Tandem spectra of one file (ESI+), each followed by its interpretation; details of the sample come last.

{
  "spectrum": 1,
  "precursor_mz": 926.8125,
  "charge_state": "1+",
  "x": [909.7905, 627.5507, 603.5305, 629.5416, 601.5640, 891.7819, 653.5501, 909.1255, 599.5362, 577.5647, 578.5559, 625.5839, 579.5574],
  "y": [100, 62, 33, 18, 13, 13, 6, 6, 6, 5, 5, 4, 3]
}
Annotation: Ion C59H108NO6+, likely [M+NH4]+ of C59H104O6; structure open. Likely class: Glycerolipids. Confidence 1.00. Observed at 27.7 min.
Annotated peaks: 653.5501 C43H73O4+; 891.7819 C59H103O5+ loss of H2O + NH3; 909.7905 C59H105O6+ loss of NH3

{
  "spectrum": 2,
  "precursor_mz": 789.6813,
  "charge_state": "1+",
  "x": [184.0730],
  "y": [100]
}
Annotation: sphingomyelin; SM 40:0;O2; C45H93N2O6P; [M+H]+. Observed at 23.4 min.
Annotated peaks: 184.0730 C5H15NO4P+

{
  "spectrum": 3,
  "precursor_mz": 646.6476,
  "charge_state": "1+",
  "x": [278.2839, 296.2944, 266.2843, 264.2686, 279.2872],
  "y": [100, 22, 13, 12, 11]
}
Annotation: The ion is C43H84NO2+. Confidence 0.99. Observed at 25.4 min.
Annotated peaks: 264.2686 C18H34N+; 266.2843 C18H36N+; 278.2839 C19H36N+; 296.2944 C19H38NO+

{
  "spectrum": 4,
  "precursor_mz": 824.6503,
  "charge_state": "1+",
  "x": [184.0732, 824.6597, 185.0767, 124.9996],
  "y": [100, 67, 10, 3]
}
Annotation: ether phosphatidylcholine; PC O-40:4; C48H90NO7P; [M+H]+. Only the total of carbons and double bonds is known. Observed at 22.8 min.
Annotated peaks: 184.0732 C5H15NO4P+; 824.6597 precursor

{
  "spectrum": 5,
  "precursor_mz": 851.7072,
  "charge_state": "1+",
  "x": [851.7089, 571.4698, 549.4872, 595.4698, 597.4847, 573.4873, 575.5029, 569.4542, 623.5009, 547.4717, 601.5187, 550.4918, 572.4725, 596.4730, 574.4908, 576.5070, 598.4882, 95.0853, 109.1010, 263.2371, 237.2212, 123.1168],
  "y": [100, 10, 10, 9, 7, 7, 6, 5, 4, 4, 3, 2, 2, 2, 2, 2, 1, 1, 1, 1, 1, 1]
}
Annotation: Ion C53H96NaO6+, likely [M+Na]+ of C53H96O6; structure open. Confidence 0.93. Observed at 27.1 min.
Annotated peaks: 95.0853 C7H11+; 109.1010 C8H13+; 123.1168 C9H15+; 237.2212 C16H29O+; 263.2371 C18H31O+; 547.4717 C35H63O4+; 549.4872 C35H65O4+; 573.4873 C37H65O4+; 575.5029 C37H67O4+; 595.4698 C37H64NaO4+; 601.5187 C39H69O4+; 623.5009 C39H68NaO4+; 851.7089 precursor

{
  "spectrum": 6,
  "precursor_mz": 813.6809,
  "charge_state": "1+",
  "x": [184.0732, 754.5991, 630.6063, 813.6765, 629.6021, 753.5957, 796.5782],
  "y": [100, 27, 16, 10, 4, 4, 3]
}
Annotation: [M+H]+ of SM 42:2;O2, C47H93N2O6P. Confidence 0.91. Observed at 23.4 min.
Annotated peaks: 184.0732 C5H15NO4P+; 629.6021 C46H77+; 813.6765 precursor

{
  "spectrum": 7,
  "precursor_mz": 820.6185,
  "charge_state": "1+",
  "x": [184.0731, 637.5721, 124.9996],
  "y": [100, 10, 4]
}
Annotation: ether phosphatidylcholine; PC O-40:6; C48H86NO7P; [M+H]+. Observed at 21.4 min.
Annotated peaks: 184.0731 C5H15NO4P+; 637.5721 C47H73+

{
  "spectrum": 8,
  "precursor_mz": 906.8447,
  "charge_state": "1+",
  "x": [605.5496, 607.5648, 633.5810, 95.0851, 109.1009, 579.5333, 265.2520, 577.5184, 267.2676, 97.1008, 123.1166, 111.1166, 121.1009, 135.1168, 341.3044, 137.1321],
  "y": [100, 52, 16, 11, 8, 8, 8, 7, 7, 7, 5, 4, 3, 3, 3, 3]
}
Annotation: triacylglycerol; TG 54:1; C57H108O6; [M+NH4]+. Sum composition; the individual chains are not resolved. Observed at 29.1 min.
Annotated peaks: 95.0851 C7H11+; 97.1008 C7H13+; 109.1009 C8H13+; 123.1166 C9H15+; 265.2520 C18H33O+; 267.2676 C18H35O+; 577.5184 C37H69O4+; 579.5333 C37H71O4+; 605.5496 C39H73O4+; 607.5648 C39H75O4+; 633.5810 C41H77O4+

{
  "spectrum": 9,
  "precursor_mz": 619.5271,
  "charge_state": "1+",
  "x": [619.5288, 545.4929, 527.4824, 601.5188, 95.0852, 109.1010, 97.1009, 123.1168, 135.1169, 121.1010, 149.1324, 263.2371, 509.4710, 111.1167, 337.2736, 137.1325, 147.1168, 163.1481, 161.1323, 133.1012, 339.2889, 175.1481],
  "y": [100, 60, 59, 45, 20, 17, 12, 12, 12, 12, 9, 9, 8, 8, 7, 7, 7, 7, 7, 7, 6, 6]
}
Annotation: The ion is C39H71O5+. Confidence 0.97. Observed at 22.4 min.
Annotated peaks: 95.0852 C7H11+; 97.1009 C7H13+; 109.1010 C8H13+; 111.1167 C8H15+; 121.1010 C9H13+; 123.1168 C9H15+; 133.1012 C10H13+; 135.1169 C10H15+; 137.1325 C10H17+; 147.1168 C11H15+; 149.1324 C11H17+; 161.1323 C12H17+; 163.1481 C12H19+; 175.1481 C13H19+; 263.2371 C18H31O+; 337.2736 C21H37O3+; 339.2889 C21H39O3+; 509.4710 C36H61O+; 527.4824 C36H63O2+ loss of C3H8O3; 545.4929 C36H65O3+ loss of C3H6O2; 601.5188 C39H69O4+ loss of H2O; 619.5288 precursor

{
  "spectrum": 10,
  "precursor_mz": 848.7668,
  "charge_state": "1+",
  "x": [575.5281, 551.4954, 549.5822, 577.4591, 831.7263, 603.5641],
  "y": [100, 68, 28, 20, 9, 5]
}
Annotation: The ion is C53H102NO6+. Confidence 1.00. Observed at 27.6 min.
Annotated peaks: 575.5281 C37H69NO3+•

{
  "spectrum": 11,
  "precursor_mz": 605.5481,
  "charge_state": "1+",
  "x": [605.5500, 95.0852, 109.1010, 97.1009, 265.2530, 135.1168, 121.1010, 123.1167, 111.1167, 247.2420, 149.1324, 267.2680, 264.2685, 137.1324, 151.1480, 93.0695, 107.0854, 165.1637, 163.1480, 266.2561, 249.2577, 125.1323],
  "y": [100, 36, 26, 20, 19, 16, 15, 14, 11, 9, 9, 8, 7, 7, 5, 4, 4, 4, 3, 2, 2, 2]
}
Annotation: Ion C39H73O4+, likely [M+H-H2O]+ of C39H74O5; structure open. Confidence 0.95. Observed at 24.1 min.
Annotated peaks: 93.0695 C7H9+; 95.0852 C7H11+; 97.1009 C7H13+; 107.0854 C8H11+; 109.1010 C8H13+; 111.1167 C8H15+; 121.1010 C9H13+; 123.1167 C9H15+; 125.1323 C9H17+; 135.1168 C10H15+; 137.1324 C10H17+; 149.1324 C11H17+; 151.1480 C11H19+; 163.1480 C12H19+; 165.1637 C12H21+; 247.2420 C18H31+; 249.2577 C18H33+; 265.2530 C18H33O+; 267.2680 C18H35O+; 605.5500 precursor

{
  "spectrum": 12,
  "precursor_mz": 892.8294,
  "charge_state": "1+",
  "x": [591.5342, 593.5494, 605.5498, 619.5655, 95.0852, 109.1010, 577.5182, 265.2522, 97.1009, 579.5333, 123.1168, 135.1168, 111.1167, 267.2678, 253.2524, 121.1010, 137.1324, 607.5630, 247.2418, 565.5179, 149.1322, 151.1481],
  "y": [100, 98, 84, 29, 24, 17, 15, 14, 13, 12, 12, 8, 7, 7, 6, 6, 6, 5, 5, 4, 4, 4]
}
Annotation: Lipid: TG 53:1 (C56H106O6, [M+NH4]+). Observed at 28.8 min.
Annotated peaks: 95.0852 C7H11+; 97.1009 C7H13+; 109.1010 C8H13+; 111.1167 C8H15+; 121.1010 C9H13+; 123.1168 C9H15+; 135.1168 C10H15+; 137.1324 C10H17+; 247.2418 C18H31+; 253.2524 C17H33O+; 265.2522 C18H33O+; 267.2678 C18H35O+; 565.5179 C36H69O4+; 577.5182 C37H69O4+; 579.5333 C37H71O4+; 591.5342 C38H71O4+; 593.5494 C38H73O4+; 605.5498 C39H73O4+; 607.5630 C39H75O4+; 619.5655 C40H75O4+

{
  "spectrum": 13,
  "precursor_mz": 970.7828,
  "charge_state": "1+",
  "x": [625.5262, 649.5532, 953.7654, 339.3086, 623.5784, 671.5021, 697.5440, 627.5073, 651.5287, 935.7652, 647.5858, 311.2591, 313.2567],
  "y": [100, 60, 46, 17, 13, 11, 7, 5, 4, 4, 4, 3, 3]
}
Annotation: The ion is C63H104NO6+. Confidence 1.00. Observed at 26.6 min.
Annotated peaks: 649.5532 C44H73O3+; 671.5021 C45H67O4+

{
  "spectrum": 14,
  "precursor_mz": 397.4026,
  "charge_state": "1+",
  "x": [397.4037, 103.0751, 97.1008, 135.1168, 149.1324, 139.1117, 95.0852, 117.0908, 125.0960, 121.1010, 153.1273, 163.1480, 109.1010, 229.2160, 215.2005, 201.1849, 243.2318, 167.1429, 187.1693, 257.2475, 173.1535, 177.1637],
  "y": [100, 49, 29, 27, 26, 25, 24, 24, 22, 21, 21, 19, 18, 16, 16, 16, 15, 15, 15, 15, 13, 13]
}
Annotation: Tentative composition C26H53O2+. Confidence 0.85. Observed at 22.9 min.
Annotated peaks: 95.0852 C7H11+; 97.1008 C7H13+; 103.0751 C5H11O2+; 109.1010 C8H13+; 117.0908 C6H13O2+; 121.1010 C9H13+; 125.0960 C8H13O+; 135.1168 C10H15+; 139.1117 C9H15O+; 149.1324 C11H17+; 153.1273 C10H17O+; 163.1480 C12H19+; 167.1429 C11H19O+; 173.1535 C10H21O2+; 177.1637 C13H21+; 187.1693 C11H23O2+; 201.1849 C12H25O2+; 215.2005 C13H27O2+; 229.2160 C14H29O2+; 243.2318 C15H31O2+; 257.2475 C16H33O2+; 397.4037 precursor

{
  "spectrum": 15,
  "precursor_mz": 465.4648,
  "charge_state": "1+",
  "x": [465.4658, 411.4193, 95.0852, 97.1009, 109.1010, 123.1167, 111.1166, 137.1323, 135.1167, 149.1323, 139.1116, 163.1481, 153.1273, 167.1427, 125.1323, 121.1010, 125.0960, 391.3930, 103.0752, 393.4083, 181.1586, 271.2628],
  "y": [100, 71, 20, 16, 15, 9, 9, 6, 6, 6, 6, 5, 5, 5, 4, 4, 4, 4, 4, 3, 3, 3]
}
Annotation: Level 4: C31H61O2+. Observed at 23.6 min.
Annotated peaks: 95.0852 C7H11+; 97.1009 C7H13+; 103.0752 C5H11O2+; 109.1010 C8H13+; 111.1166 C8H15+; 121.1010 C9H13+; 123.1167 C9H15+; 125.0960 C8H13O+; 125.1323 C9H17+; 135.1167 C10H15+; 137.1323 C10H17+; 139.1116 C9H15O+; 149.1323 C11H17+; 153.1273 C10H17O+; 163.1481 C12H19+; 167.1427 C11H19O+; 181.1586 C12H21O+; 391.3930 C27H51O+ loss of C4H10O; 393.4083 C27H53O+ loss of C4H8O; 411.4193 C27H55O2+ loss of C4H6; 465.4658 precursor

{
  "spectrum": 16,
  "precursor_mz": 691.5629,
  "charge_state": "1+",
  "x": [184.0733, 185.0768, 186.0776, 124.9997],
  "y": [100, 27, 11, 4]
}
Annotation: Not annotated. Observed at 16.9 min.

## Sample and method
Sample origin: Homo sapiens
Preparation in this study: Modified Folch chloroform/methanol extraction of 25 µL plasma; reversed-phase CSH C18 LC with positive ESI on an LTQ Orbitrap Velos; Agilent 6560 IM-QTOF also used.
This injection: extract: modified Folch chloroform/methanol; method: LC-MS positive mode, Orbitrap Velos, CSH column; material: plasma
Project: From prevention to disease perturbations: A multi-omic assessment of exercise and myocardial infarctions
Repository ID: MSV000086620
